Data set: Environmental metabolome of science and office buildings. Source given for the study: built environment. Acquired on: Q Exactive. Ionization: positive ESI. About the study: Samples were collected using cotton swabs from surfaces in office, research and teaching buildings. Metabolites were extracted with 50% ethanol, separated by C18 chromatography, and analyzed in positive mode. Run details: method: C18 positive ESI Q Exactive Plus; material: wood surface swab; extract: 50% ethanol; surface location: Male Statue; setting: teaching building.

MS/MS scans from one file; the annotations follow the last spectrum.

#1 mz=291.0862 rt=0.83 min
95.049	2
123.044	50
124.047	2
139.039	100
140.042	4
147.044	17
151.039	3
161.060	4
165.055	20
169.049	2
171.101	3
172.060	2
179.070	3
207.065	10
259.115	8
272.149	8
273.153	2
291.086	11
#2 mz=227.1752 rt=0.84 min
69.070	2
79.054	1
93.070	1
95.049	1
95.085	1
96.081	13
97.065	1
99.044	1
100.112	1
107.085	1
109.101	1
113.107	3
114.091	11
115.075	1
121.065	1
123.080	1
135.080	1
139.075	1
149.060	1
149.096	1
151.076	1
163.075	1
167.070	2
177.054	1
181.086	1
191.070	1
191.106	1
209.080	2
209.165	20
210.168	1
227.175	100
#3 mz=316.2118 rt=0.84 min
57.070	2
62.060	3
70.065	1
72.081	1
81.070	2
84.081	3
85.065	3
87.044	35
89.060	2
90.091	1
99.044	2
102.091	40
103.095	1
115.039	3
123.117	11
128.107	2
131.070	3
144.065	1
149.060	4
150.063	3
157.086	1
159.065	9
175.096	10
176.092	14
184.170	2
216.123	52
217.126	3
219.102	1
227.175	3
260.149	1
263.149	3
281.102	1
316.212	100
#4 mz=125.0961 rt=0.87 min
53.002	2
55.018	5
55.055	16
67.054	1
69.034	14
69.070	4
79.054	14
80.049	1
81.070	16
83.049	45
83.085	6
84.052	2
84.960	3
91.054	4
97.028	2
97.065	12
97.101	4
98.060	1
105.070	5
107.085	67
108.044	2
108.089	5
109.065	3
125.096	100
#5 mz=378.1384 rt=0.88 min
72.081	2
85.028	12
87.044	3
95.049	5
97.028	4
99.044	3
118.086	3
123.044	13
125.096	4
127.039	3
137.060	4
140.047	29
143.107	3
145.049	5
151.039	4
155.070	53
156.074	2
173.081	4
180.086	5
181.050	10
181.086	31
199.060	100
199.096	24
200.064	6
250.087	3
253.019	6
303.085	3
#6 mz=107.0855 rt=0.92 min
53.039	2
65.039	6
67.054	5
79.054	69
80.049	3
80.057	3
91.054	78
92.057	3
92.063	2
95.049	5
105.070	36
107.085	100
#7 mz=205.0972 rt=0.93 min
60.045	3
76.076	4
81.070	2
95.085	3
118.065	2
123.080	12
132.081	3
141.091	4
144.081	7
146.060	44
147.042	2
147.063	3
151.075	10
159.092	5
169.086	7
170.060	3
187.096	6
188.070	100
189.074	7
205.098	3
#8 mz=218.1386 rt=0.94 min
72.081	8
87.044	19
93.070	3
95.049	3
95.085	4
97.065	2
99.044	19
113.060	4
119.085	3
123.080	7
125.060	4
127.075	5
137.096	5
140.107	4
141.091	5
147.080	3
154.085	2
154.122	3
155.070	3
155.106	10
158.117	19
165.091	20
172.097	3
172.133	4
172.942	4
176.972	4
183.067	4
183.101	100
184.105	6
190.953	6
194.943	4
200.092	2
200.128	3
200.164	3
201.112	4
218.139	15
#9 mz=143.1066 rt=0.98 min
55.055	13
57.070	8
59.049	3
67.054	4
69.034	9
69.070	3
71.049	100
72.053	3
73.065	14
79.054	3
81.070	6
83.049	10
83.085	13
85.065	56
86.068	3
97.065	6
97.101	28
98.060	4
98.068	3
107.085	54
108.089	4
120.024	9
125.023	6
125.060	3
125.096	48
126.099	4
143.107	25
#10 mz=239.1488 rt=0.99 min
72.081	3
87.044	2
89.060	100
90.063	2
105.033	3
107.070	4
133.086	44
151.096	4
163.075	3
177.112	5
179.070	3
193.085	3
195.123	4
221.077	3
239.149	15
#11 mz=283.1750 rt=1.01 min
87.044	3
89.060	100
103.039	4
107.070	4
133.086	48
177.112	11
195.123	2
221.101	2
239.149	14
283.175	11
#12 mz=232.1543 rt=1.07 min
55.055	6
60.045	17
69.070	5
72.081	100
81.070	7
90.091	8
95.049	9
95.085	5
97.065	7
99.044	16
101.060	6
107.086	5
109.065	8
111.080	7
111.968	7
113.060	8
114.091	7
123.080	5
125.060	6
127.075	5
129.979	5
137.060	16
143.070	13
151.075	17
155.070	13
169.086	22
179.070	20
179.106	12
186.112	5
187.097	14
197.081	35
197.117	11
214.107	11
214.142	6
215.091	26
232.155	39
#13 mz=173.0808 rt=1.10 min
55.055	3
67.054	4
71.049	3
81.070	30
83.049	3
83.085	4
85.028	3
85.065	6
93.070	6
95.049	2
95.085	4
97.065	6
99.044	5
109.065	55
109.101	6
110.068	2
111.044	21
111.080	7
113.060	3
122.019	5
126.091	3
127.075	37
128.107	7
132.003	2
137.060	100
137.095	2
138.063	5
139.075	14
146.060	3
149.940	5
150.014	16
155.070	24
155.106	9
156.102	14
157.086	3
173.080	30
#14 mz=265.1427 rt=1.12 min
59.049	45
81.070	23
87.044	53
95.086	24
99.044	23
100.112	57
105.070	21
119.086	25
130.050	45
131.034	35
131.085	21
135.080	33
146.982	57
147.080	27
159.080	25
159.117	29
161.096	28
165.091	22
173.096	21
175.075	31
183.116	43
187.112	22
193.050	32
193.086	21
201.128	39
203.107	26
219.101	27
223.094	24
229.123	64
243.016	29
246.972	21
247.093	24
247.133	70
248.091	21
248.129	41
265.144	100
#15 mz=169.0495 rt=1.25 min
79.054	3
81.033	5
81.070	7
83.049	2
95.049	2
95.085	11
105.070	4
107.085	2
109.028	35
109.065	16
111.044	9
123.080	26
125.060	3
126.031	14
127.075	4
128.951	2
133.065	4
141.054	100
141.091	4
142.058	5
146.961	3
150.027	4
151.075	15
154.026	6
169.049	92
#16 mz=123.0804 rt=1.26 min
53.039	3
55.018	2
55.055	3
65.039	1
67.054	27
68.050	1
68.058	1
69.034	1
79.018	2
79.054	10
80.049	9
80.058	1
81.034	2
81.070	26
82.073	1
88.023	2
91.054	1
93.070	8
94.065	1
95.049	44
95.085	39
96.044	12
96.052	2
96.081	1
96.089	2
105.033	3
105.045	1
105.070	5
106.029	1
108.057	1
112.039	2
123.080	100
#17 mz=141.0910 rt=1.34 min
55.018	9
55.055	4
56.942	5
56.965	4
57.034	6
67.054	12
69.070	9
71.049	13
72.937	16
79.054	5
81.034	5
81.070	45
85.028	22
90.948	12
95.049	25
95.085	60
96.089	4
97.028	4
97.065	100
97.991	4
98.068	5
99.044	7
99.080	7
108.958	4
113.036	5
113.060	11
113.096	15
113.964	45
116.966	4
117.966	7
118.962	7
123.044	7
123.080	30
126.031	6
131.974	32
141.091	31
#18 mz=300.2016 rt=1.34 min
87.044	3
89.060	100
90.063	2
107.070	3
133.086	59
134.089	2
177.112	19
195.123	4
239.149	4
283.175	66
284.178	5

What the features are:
1 (291.0862): epicatechin, C15H14O6, [M+H]+, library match (level 2). SMILES Oc1cc(O)c2c(c1)OC(c1ccc(O)c(O)c1)C(O)C2 Alternative with the same formula: 3`,4,4`,5,7-Pentahydroxyflavan (Oc1cc(O)c2c(c1)OC(c1ccc(O)c(O)c1)CC2O).
Peak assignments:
95.049: C6H7O+
123.044: C7H7O2+
139.039: C7H7O3+
147.044: C9H7O2+
151.039: C8H7O3+
161.060: C10H9O2+
165.055: C9H9O3+
169.049: C8H9O4+
179.070: C10H11O3+
207.065: C11H11O4+ (loss of C4H4O2)
291.086: C15H15O6+ precursor
2 (227.1752): Composition C12H23N2O2+; not identified further.
Peak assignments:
69.070: C5H9+
79.054: C6H7+
96.081: C6H10N+
97.065: C6H9O+
100.112: C6H14N+
113.107: C6H13N2+
114.091: C6H12NO+
115.075: C6H11O2+
209.165: C12H21N2O+ (loss of H2O)
227.175: C12H23N2O2+ precursor
3 (316.2118): Ion C16H30NO5+, likely [M+H]+ of C16H29NO5; structure open. (p = 0.98).
Peak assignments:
62.060: C2H8NO+
81.070: C6H9+
84.081: C5H10N+
85.065: C5H9O+
87.044: C4H7O2+
99.044: C5H7O2+
102.091: C5H12NO+
115.039: C5H7O3+
123.117: C9H15+
131.070: C6H11O3+
149.060: C9H9O2+
159.065: C7H11O4+
175.096: C8H15O4+
176.092: C7H14NO4+
216.123: C10H18NO4+
316.212: C16H30NO5+ precursor
Structure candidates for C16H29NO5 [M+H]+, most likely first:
COC(=O)CCC(=O)OCCN1C(C)(C)CC(O)CC1(C)C 49%
C=C(CC(=O)OC)OOCCN1C(C)(C)CC(O)CC1(C)C 6%
COC(=O)CCC(=O)OCCN1C(C)(C)CCC(O)C1(C)C 3%
not listed 42%
4 (125.0961): Composition C8H13O+; not identified further. Likely class: Organooxygen compounds. (p = 1.00).
Peak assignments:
55.018: C3H3O+ (loss of C5H10)
55.055: C4H7+ (loss of C4H6O)
69.034: C4H5O+ (loss of C4H8)
69.070: C5H9+ (loss of C3H4O)
79.054: C6H7+ (loss of C2H6O)
81.070: C6H9+ (loss of C2H4O)
83.049: C5H7O+ (loss of C3H6)
83.085: C6H11+ (loss of C2H2O)
91.054: C7H7+ (loss of CH6O)
97.065: C6H9O+ (loss of C2H4)
97.101: C7H13+ (loss of CO)
107.085: C8H11+ (loss of H2O)
109.065: C7H9O+ (loss of CH4)
125.096: C8H13O+ precursor
5 (378.1384): Glucosyringic acid, COc1cc(C(=O)O)cc(OC)c1OC1OC(CO)C(O)C(O)C1O or a close isomer (C15H20O10, [M+NH4]+).
Peak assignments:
85.028: C4H5O2+
95.049: C6H7O+
97.028: C5H5O2+
123.044: C7H7O2+
125.096: C8H13O+
140.047: C7H8O3+•
145.049: C6H9O4+
155.070: C8H11O3+
173.081: C8H13O4+
180.086: C6H14NO5+
181.050: C9H9O4+
181.086: C10H13O3+
199.060: C9H11O5+
199.096: C10H15O4+
253.019: C7H9O10+
Structure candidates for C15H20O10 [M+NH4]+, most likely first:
Glucosyringic acid, COc1cc(C(=O)O)cc(OC)c1OC1OC(CO)C(O)C(O)C1O 35%
Benzoic acid + 1O, 2MeO, O-Hex, COc1cc(C(=O)OC2OC(CO)C(O)C(O)C2O)cc(OC)c1O 18%
not listed 47%
6 (107.0855): Composition C8H11+; not identified further.
Peak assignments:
65.039: C5H5+ (loss of C3H6)
67.054: C5H7+ (loss of C3H4)
79.054: C6H7+ (loss of C2H4)
91.054: C7H7+ (loss of CH4)
107.085: C8H11+ precursor
7 (205.0972): Formula C11H12N2O2, ion [M+H]+. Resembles Tryptophan (c1cccc2c(CC(N)C(=O)O)c[nH]c12) but not peak for peak; possibly an isomer. Alternative with the same formula: O=C(O)CNCc1c[nH]c2ccccc12.
Peak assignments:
118.065: C8H8N+ (loss of C3H5NO2)
132.081: C9H10N+ (loss of C2H3NO2)
144.081: C10H10N+ (loss of CH3NO2)
146.060: C9H8NO+ (loss of C2H5NO)
159.092: C10H11N2+ (loss of CH2O2)
170.060: C11H8NO+ (loss of H2O + NH3)
188.070: C11H10NO2+ (loss of NH3)
205.098: C11H13N2O2+ precursor
8 (218.1386): Composition C10H20NO4+; not identified further. (p = 1.00).
Peak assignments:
87.044: C4H7O2+
95.085: C7H11+
99.044: C5H7O2+
123.080: C8H11O+ (loss of C2H9NO3)
127.075: C7H11O2+ (loss of C3H9NO2)
137.096: C9H13O+ (loss of CH7NO3)
141.091: C8H13O2+ (loss of C2H7NO2)
155.106: C9H15O2+ (loss of CH5NO2)
158.117: C8H16NO2+ (loss of C2H4O2)
165.091: C10H13O2+ (loss of 2 H2O + NH3)
183.101: C10H15O3+ (loss of H2O + NH3)
218.139: C10H20NO4+ precursor
9 (143.1066): Ion C8H15O2+, likely [M+H]+ of C8H14O2; structure open. (p = 0.89).
Peak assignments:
55.055: C4H7+ (loss of C4H8O2)
57.070: C4H9+ (loss of C4H6O2)
69.034: C4H5O+ (loss of C4H10O)
71.049: C4H7O+ (loss of C4H8O)
73.065: C4H9O+ (loss of C4H6O)
81.070: C6H9+ (loss of C2H6O2)
83.049: C5H7O+ (loss of C3H8O)
83.085: C6H11+ (loss of C2H4O2)
85.065: C5H9O+ (loss of C3H6O)
97.065: C6H9O+ (loss of C2H6O)
97.101: C7H13+ (loss of CH2O2)
107.085: C8H11+ (loss of 2 H2O)
125.096: C8H13O+ (loss of H2O)
143.107: C8H15O2+ precursor
10 (239.1488): Composition C10H23O6+; not identified further. Possibly formed in the source. (p = 1.00).
Peak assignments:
89.060: C4H9O2+
133.086: C6H13O3+
177.112: C8H17O4+ (loss of C2H6O2)
195.123: C8H19O5+ (loss of C2H4O)
239.149: C10H23O6+ precursor
11 (283.1750): Hexaethylene glycol, C12H26O7, [M+H]+, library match (level 2). SMILES OCCOCCOCCOCCOCCOCCO.
Peak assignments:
87.044: C4H7O2+
89.060: C4H9O2+ (piece *CCOCCO)
133.086: C6H13O3+ (piece *CCOCCOCCO)
177.112: C8H17O4+ (piece *CCOCCOCCOCCO)
195.123: C8H19O5+ (piece *OCCOCCOCCOCCO)
239.149: C10H23O6+ (loss of C2H4O)
283.175: C12H27O7+ precursor
12 (232.1543): Composition C11H22NO4+; not identified further. (p = 0.90).
Peak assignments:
55.055: C4H7+
69.070: C5H9+
81.070: C6H9+
95.049: C6H7O+
95.085: C7H11+
97.065: C6H9O+
99.044: C5H7O2+
101.060: C5H9O2+
107.086: C8H11+
109.065: C7H9O+
111.080: C7H11O+
113.060: C6H9O2+
123.080: C8H11O+
125.060: C7H9O2+
127.075: C7H11O2+
137.060: C8H9O2+ (loss of C3H13NO2)
143.070: C7H11O3+ (loss of C4H11NO)
151.075: C9H11O2+ (loss of C2H11NO2)
155.070: C8H11O3+ (loss of C3H11NO)
169.086: C9H13O3+ (loss of C2H9NO)
179.106: C11H15O2+ (loss of 2 H2O + NH3)
186.112: C9H16NO3+ (loss of C2H6O)
187.097: C9H15O4+ (loss of C2H7N)
197.117: C11H17O3+ (loss of H2O + NH3)
232.155: C11H22NO4+ precursor
13 (173.0808): Composition C8H13O4+; not identified further. (p = 1.00).
Peak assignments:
81.070: C6H9+ (loss of C2H4O4)
83.085: C6H11+ (loss of C2H2O4)
85.065: C5H9O+ (loss of C3H4O3)
93.070: C7H9+ (loss of CH4O4)
95.085: C7H11+ (loss of CH2O4)
97.065: C6H9O+ (loss of C2H4O3)
99.044: C5H7O2+ (loss of C3H6O2)
109.065: C7H9O+ (loss of CH2O2 + H2O)
111.044: C6H7O2+ (loss of C2H6O2)
111.080: C7H11O+ (loss of CH2O3)
127.075: C7H11O2+ (loss of CH2O2)
137.060: C8H9O2+ (loss of 2 H2O)
155.070: C8H11O3+ (loss of H2O)
173.080: C8H13O4+ precursor
14 (265.1427): Ion C15H21O4+, likely [M+H]+ of C15H20O4; structure open.
Peak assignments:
59.049: C3H7O+
81.070: C6H9+
87.044: C4H7O2+
95.086: C7H11+
99.044: C5H7O2+
105.070: C8H9+
119.086: C9H11+
131.034: C5H7O4+
131.085: C10H11+
135.080: C9H11O+
147.080: C10H11O+
159.080: C11H11O+
159.117: C12H15+
161.096: C11H13O+
165.091: C10H13O2+
173.096: C12H13O+ (loss of C3H8O3)
175.075: C11H11O2+ (loss of C4H10O2)
183.116: C14H15+ (loss of CH6O4)
187.112: C13H15O+ (loss of C2H6O3)
193.050: C10H9O4+ (loss of C5H12)
193.086: C11H13O3+ (loss of C4H8O)
201.128: C14H17O+ (loss of CH2O2 + H2O)
203.107: C13H15O2+ (loss of C2H6O2)
219.101: C13H15O3+ (loss of C2H6O)
229.123: C15H17O2+ (loss of 2 H2O)
247.133: C15H19O3+ (loss of H2O)
265.144: C15H21O4+ precursor
15 (169.0495): Composition C8H9O4+; not identified further. (p = 1.00).
Peak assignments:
81.033: C5H5O+ (loss of C3H4O3)
81.070: C6H9+ (loss of C2O4)
109.028: C6H5O2+ (loss of C2H4O2)
111.044: C6H7O2+ (loss of C2H2O2)
126.031: C6H6O3+•
141.054: C7H9O3+ (loss of CO)
169.049: C8H9O4+ precursor
16 (123.0804): Composition C8H11O+; not identified further. (p = 1.00).
Peak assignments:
53.039: C4H5+ (loss of C4H6O)
55.018: C3H3O+ (loss of C5H8)
55.055: C4H7+ (loss of C4H4O)
67.054: C5H7+ (loss of C3H4O)
79.054: C6H7+ (loss of C2H4O)
81.070: C6H9+ (loss of C2H2O)
93.070: C7H9+ (loss of CH2O)
95.049: C6H7O+ (loss of C2H4)
95.085: C7H11+ (loss of CO)
105.070: C8H9+ (loss of H2O)
123.080: C8H11O+ precursor
17 (141.0910): Composition C8H13O2+; not identified further.
Peak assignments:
55.018: C3H3O+ (loss of C5H10O)
55.055: C4H7+ (loss of C4H6O2)
57.034: C3H5O+ (loss of C5H8O)
67.054: C5H7+ (loss of C3H6O2)
69.070: C5H9+ (loss of C3H4O2)
71.049: C4H7O+ (loss of C4H6O)
79.054: C6H7+ (loss of C2H6O2)
81.034: C5H5O+ (loss of C3H8O)
81.070: C6H9+ (loss of C2H4O2)
85.028: C4H5O2+ (loss of C4H8)
95.049: C6H7O+ (loss of C2H6O)
95.085: C7H11+ (loss of CH2O2)
97.065: C6H9O+ (loss of C2H4O)
99.044: C5H7O2+ (loss of C3H6)
99.080: C6H11O+ (loss of C2H2O)
113.060: C6H9O2+ (loss of C2H4)
113.096: C7H13O+ (loss of CO)
123.080: C8H11O+ (loss of H2O)
141.091: C8H13O2+ precursor
18 (300.2016): Hexaethylene glycol, OCCOCCOCCOCCOCCOCCO; C12H26O7, [M+NH4]+. No standard was run. Likely class: Organooxygen compounds.
Peak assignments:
89.060: C4H9O2+ (piece *CCOCCO)
133.086: C6H13O3+ (piece *CCOCCOCCO)
195.123: C8H19O5+ (piece *OCCOCCOCCOCCO)
283.175: C12H27O7+ (loss of NH3)
Structure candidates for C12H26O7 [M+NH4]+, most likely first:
Hexaethylene glycol, OCCOCCOCCOCCOCCOCCO 94%
not listed 6%
